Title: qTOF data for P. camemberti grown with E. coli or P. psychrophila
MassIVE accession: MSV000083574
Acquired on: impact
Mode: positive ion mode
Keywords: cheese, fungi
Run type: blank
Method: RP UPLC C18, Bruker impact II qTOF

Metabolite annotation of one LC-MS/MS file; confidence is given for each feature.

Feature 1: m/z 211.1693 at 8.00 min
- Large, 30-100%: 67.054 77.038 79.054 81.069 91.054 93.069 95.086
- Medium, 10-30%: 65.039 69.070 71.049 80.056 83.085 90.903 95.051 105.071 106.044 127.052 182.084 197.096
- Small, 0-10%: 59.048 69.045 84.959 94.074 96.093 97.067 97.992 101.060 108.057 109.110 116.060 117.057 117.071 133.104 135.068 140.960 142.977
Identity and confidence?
Fragment formulas: 95.086 C7H11+, 93.069 C7H9+, 91.054 C7H7+, 81.069 C6H9+, 79.054 C6H7+, 67.054 C5H7+. Composition C13H23O2+; not identified further. Confidence 0.97.
Chance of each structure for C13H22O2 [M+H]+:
  Terpinyl propionate, CCC(=O)OC(C)(C)C1CC=C(C)CC1 (0.23)
  none of these (0.77)

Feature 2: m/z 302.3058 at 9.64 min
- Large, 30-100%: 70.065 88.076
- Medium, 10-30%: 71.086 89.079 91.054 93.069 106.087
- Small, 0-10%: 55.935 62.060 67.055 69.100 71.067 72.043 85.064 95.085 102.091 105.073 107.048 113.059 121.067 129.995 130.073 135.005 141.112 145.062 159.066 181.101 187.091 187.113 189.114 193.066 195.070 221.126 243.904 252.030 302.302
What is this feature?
Assigned ions: 106.087 C4H12NO2+, 88.076 C4H10NO+, 70.065 C4H8N+. Composition C18H40NO2+; not identified further. Confidence 0.99.
Chance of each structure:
  2,2'-(Tetradecylimino)diethanol, CCCCCCCCCCCCCCN(CCO)CCO as [M+H]+ (0.10)
  stearic acid, CCCCCCCCCCCCCCCCCC(=O)O as [M+NH4]+ (0.04)
  none of these (0.86)

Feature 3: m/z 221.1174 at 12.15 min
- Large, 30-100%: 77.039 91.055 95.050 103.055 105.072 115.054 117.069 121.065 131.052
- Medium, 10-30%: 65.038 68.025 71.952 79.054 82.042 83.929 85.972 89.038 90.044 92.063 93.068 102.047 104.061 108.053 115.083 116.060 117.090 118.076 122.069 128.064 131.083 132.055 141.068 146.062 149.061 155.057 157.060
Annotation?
Assigned ions: 117.069 C9H9+, 115.054 C9H7+, 91.055 C7H7+. Composition C13H17O3+; not identified further. Confidence 0.98.

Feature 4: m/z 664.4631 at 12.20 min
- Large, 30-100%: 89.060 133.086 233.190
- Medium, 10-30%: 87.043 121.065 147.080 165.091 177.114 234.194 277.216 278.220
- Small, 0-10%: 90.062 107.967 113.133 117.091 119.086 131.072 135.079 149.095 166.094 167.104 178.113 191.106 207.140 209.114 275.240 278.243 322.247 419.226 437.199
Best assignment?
Fragment formulas: 277.216 C18H29O2+, 233.190 C16H25O+, 133.086 C6H13O3+, 89.060 C4H9O2+. Likely formula C34H62O11 ([M+NH4]+, ion C34H66NO11+). Confidence 0.95.
Chance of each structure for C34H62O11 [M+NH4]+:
  Oxtoxynol-10, CC(C)(C)CC(C)(C)c1ccc(OCCOCCOCCOCCOCCOCCOCCOCCOCCOCCO)cc1 (0.48)
  CCCCCCCCc1ccc(OCCOCCOCCOCCOCCOCCOCCOCCOCCOCCO)cc1 (0.10)
  none of these (0.42)

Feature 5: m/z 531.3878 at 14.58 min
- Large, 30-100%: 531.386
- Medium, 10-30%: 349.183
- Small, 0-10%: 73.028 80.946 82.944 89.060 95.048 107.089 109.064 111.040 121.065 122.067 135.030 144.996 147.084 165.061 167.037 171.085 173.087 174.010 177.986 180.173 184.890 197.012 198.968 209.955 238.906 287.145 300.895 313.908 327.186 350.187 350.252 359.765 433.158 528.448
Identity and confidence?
Likely formula C27H56O8 ([M+Na]+, ion C27H56NaO8+). Class: Organooxygen compounds. This ion alone may not settle the call. Confidence 0.92.

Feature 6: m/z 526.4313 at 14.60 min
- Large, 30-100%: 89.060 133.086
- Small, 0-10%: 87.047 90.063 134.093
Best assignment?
Likely formula C27H56O8 ([M+NH4]+, ion C27H60NO8+). Class: Organooxygen compounds. Confidence 0.94.
Chance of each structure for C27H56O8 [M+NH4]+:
  CCCCCCCCCCCCCOCCOCCOCCOCCOCCOCCOCCO (0.30)
  CC(C)CCCCCCCCCCOCCOCCOCCOCCOCCOCCOCCO (0.07)
  CCCCCCCCCCCC(C)OCCOCCOCCOCCOCCOCCOCCO (in silico) (0.04)
  none of these (0.59)

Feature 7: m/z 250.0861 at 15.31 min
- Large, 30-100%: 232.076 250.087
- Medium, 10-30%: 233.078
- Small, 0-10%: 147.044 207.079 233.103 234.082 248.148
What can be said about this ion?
Likely formula C16H11NO2 ([M+H]+, ion C16H12NO2+). Confidence 0.91.
Chance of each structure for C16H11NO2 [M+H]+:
  2-Cyano-3,3-diphenylacrylic acid, N#CC(C(=O)O)=C(c1ccccc1)c1ccccc1 (0.06)
  6-hydroxy-11H-indeno[1,2-c]isoquinolin-5-one, O=c1c2ccccc2c2c(n1O)-c1ccccc1C2 (0.03)
  1-nitroso-3-phenylnaphthalen-2-ol, O=Nc1c(O)c(-c2ccccc2)cc2ccccc12 (0.03)
  none of these (0.88)

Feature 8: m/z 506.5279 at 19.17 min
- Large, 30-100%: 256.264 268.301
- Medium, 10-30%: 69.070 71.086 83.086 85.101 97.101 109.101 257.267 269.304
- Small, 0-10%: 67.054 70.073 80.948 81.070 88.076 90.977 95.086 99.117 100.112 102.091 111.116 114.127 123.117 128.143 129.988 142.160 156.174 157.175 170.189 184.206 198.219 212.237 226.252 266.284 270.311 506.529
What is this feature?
Composition C34H68NO+; not identified further. Class: Fatty Acyls. Confidence 1.00.
